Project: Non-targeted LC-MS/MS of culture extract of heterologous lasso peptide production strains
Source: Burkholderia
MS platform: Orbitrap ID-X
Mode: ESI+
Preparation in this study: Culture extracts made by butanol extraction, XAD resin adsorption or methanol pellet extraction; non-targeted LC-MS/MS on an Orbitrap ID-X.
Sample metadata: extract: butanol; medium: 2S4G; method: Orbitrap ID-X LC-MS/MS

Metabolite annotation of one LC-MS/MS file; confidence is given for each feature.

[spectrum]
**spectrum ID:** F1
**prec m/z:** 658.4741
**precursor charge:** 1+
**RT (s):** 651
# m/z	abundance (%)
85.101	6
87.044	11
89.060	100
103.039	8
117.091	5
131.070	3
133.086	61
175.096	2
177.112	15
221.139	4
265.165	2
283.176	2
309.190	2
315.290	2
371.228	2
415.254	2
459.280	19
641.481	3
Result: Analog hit: Polidocanol | CCCCCCCCCCCCOCCOCCOCCOCCOCCOCCOCCOCCOCCO | [M+NH4]+ | delta +58.0055 | +C2H2O2. That gives C32H64O12 ([M+NH4]+). The scaffold is a hypothesis.

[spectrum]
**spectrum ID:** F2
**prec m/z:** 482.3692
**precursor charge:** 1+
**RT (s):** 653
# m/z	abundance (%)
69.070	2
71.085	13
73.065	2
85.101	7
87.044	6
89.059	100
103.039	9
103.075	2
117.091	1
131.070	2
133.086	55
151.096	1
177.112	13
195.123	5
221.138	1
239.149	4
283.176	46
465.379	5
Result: Likely formula C24H48O8 ([M+NH4]+, ion C24H52NO8+). (p = 0.96)

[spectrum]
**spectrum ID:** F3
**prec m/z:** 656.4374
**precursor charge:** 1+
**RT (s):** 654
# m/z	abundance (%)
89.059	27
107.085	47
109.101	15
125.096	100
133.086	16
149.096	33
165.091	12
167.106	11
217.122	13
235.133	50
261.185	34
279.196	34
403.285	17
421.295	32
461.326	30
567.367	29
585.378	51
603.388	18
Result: Likely formula C35H58O10 ([M+NH4]+, ion C35H62NO10+). (p = 0.99)

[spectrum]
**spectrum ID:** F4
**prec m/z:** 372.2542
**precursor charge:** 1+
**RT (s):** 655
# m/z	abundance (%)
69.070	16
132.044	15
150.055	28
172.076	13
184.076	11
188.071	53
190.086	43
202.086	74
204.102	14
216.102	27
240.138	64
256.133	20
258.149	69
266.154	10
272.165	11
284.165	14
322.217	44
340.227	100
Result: Ion formula probably C23H34NO3+. (p = 0.82).
Possible structures for C23H33NO3 [M+H]+ (probability): 3-methoxy-2-(12-oxotridecyl)-1H-quinolin-4-one, COc1c(CCCCCCCCCCCC(C)=O)[nH]c2ccccc2c1=O, p=0.18; not listed, p=0.82

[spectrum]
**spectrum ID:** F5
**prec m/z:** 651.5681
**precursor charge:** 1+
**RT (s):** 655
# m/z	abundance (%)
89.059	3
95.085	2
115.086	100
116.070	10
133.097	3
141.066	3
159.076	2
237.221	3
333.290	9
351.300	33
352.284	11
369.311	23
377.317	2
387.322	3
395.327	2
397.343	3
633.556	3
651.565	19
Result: Likely formula C39H74N2O5 ([M+H]+, ion C39H75N2O5+). Class: Carboxylic acids and derivatives. (p = 0.99).
Possible structures for C39H74N2O5 [M+H]+ (probability): CCCCCCCCC=CCCCCCCCC(=O)OC(CCCCCCCCCCCCC)CC(=O)NC(CCCN)C(=O)O (in silico), p=0.09; CCCCCCCCC=CCCCCCCCC(=O)OC(CCCCCCCC)CCCCCCC(=O)NC(CCCN)C(=O)O, p=0.07; not listed, p=0.84

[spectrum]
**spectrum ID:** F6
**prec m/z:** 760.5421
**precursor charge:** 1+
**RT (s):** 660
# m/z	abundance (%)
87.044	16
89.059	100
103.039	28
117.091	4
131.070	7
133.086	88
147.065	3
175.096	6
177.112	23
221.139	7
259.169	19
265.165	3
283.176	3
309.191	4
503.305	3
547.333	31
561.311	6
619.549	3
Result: Likely formula C37H74O14 ([M+NH4]+, ion C37H78NO14+). (p = 0.93)

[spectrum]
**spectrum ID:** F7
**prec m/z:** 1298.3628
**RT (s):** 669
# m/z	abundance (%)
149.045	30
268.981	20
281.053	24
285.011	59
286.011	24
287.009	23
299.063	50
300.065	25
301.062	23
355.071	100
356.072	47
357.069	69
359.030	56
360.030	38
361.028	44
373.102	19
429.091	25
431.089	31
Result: No confident match or formula.

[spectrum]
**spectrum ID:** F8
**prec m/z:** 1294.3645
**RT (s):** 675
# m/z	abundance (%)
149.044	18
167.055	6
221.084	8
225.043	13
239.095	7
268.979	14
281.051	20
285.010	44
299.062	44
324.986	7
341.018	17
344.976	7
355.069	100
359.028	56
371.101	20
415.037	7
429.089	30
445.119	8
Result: Not annotated.
